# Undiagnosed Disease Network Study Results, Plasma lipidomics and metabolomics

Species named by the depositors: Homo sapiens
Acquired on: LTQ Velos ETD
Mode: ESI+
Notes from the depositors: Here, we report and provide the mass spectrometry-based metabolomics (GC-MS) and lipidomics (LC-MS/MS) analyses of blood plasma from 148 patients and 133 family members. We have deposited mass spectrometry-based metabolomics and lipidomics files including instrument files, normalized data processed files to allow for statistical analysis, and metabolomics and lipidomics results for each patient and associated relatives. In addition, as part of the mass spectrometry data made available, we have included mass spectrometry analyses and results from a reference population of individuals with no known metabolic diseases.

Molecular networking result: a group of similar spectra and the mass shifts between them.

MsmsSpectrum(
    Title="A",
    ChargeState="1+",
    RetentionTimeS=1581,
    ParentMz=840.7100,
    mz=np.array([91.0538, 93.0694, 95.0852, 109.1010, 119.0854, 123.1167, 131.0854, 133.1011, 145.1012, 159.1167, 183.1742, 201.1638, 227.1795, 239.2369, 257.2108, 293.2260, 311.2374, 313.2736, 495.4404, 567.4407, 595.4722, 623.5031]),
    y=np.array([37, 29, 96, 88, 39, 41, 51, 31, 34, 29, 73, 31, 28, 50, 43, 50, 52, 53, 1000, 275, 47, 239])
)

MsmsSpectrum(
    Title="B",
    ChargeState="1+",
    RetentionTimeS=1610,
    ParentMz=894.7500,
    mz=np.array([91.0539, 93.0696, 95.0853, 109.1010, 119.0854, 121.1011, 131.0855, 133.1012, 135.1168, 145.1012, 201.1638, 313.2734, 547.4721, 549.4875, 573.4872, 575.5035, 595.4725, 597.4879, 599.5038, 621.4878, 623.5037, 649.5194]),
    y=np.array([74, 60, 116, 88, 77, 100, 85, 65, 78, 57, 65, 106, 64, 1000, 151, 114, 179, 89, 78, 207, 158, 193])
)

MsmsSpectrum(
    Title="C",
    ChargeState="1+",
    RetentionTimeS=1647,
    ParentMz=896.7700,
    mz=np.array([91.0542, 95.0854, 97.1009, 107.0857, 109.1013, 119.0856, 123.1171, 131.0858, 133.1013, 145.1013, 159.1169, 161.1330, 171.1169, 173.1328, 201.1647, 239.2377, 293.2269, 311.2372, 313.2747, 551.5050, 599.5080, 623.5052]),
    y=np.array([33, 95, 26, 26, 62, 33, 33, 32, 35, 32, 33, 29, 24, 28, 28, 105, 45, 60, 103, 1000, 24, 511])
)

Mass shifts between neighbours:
C vs B: delta m/z 2.0200, +H2
C vs A: delta m/z 56.0600, +C4H8

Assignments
B: [M+NH4]+ of TG 54:7, C57H96O6 (rule-based lipid annotation).
C: Level 3: TG 54:6 | C57H98O6 | [M+NH4]+.
A: Lipid: TG 50:6 (C53H90O6, [M+NH4]+). Sum composition; the individual chains are not resolved.
